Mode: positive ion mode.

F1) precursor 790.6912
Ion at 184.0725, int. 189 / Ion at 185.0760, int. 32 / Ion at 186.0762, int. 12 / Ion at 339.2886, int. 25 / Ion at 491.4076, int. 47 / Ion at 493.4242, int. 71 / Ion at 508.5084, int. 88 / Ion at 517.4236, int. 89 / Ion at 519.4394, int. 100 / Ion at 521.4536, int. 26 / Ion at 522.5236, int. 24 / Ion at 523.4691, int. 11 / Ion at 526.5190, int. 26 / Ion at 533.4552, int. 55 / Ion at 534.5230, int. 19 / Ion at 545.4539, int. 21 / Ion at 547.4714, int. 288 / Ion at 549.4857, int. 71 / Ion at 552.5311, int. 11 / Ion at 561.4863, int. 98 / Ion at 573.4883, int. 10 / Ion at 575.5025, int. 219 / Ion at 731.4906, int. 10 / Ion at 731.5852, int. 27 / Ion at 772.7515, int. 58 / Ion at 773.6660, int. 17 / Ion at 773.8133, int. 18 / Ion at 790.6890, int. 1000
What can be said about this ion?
The ion is best explained as C49H92NO6+. It comes off at 9.7 min.
Fragment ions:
  790.6890 C49H92NO6+ precursor
  773.6660 C49H89O6+ (loss of NH3)
  575.5025 C37H67O4+
  561.4863 C36H65O4+
  549.4857 C35H65O4+
  547.4714 C35H63O4+
  545.4539 C35H61O4+
  534.5230 C35H68NO2+
  533.4552 C34H61O4+
  526.5190 C33H68NO3+
  522.5236 C34H68NO2+
  521.4536 C33H61O4+
  519.4394 C33H59O4+
  517.4236 C33H57O4+
  508.5084 C33H66NO2+
  493.4242 C31H57O4+
  491.4076 C31H55O4+
  339.2886 C21H39O3+

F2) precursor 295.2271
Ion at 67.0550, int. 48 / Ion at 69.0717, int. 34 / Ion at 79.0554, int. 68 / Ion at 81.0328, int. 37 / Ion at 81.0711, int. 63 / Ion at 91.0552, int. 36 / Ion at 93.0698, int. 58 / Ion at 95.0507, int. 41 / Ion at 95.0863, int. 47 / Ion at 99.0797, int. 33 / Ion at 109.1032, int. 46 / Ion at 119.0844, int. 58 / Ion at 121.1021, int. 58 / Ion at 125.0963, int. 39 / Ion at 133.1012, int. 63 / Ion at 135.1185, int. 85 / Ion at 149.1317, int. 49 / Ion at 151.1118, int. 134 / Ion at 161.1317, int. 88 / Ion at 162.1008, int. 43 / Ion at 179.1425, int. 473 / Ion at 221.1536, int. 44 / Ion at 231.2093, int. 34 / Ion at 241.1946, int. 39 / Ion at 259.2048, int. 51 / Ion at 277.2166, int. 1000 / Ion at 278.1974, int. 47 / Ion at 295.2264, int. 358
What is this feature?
C18H30O3, [M+H]+: FA 18:3;O or an isomer (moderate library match). Class: fatty acid. It comes off at 9.5 min.
Fragment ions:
  295.2264 C18H31O3+ precursor
  277.2166 C18H29O2+ (loss of H2O)
  259.2048 C18H27O+ (loss of 2 H2O)
  241.1946 C18H25+ (loss of 3 H2O)
  231.2093 C17H27+ (loss of CH2O2 + H2O)
  221.1536 C14H21O2+ (loss of C4H10O)
  179.1425 C12H19O+
  161.1317 C12H17+
  151.1118 C10H15O+
  149.1317 C11H17+
  133.1012 C10H13+
  121.1021 C9H13+
  119.0844 C9H11+
  99.0797 C6H11O+
  95.0863 C7H11+
  93.0698 C7H9+
  91.0552 C7H7+
  81.0711 C6H9+
  79.0554 C6H7+

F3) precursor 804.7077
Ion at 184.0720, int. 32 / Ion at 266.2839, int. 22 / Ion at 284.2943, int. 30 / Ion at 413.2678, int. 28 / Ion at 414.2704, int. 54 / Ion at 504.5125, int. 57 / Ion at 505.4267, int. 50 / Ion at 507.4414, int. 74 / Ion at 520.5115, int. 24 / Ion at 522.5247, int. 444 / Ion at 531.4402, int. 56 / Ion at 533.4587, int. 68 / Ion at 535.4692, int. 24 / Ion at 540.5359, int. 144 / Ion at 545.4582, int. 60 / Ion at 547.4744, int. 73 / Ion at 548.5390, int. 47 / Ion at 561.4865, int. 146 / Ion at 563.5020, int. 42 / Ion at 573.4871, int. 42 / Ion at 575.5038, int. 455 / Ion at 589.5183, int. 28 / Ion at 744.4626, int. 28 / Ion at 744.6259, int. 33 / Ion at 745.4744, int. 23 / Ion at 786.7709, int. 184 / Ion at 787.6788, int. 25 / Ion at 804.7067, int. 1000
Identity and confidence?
Ion formula C50H94NO6+; adduct and structure open. Estimated probability 0.98. It comes off at 9.8 min.
Fragment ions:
  804.7067 C50H94NO6+ precursor
  787.6788 C50H91O6+ (loss of NH3)
  589.5183 C38H69O4+
  575.5038 C37H67O4+
  573.4871 C37H65O4+
  563.5020 C36H67O4+
  561.4865 C36H65O4+
  548.5390 C36H70NO2+
  547.4744 C35H63O4+
  545.4582 C35H61O4+
  540.5359 C34H70NO3+
  535.4692 C34H63O4+
  533.4587 C34H61O4+
  531.4402 C34H59O4+
  522.5247 C34H68NO2+
  520.5115 C34H66NO2+
  507.4414 C32H59O4+
  505.4267 C32H57O4+
  504.5125 C34H66NO+
  413.2678 C26H37O4+
  284.2943 C18H38NO+
  266.2839 C18H36N+

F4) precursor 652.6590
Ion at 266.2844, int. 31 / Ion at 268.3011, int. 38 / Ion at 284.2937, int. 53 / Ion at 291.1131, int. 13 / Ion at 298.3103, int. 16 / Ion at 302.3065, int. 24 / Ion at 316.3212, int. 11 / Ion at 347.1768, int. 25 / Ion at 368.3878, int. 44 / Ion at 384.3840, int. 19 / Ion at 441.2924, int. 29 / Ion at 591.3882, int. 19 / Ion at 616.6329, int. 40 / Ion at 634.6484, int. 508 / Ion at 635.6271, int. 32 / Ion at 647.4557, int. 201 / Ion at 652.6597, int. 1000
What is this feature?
Lipid Cer 42:0;O2 (C42H85NO3, [M+H]+); chains and positions are not fixed. Estimated probability 0.94. It comes off at 9.0 min.
Fragment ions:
  652.6597 C42H86NO3+ precursor
  634.6484 C42H84NO2+ (loss of H2O)
  368.3878 C24H50NO+
  302.3065 C18H40NO2+
  284.2937 C18H38NO+
  268.3011 C18H38N+
  266.2844 C18H36N+

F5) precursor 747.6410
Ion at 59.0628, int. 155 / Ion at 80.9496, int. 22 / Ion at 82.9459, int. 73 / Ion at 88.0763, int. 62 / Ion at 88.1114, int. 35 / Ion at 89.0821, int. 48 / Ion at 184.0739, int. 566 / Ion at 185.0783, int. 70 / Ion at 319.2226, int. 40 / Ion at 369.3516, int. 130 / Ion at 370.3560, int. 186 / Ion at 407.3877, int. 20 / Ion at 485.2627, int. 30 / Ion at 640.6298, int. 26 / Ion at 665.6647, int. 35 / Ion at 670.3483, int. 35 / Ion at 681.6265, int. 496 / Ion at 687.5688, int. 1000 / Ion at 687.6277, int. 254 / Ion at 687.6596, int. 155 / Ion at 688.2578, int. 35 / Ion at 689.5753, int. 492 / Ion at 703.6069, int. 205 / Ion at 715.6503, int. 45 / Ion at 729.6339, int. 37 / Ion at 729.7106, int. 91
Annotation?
Level 3: SM 37:0;O2 | C42H87N2O6P | [M+H]+. Only the total of carbons and double bonds is known. It comes off at 9.2 min.
Fragment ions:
  703.6069 C40H84N2O5P+ (loss of C2H4O)
  687.5688 C40H80O6P+ (loss of C2H8N2)
  369.3516 C27H45+
  184.0739 C5H15NO4P+
  88.0763 C4H10NO+

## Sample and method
Sample origin: Ovis aries
Study design: Pregnant sheep were exposed to three doses of bisphenol A (BPA) during gestation, and plasma lipid profiles were compared with untreated controls. The aim is to test whether gestational BPA exposure alters circulating free fatty acids and causes dyslipidemia.
Dose: low
Treatment: gestational BPA
Material: plasma
Data set: Metabolomics Workbench ST000686 - GNPS - Lipodomics and Gestational bisphenol A (BPA) exposure
Tags: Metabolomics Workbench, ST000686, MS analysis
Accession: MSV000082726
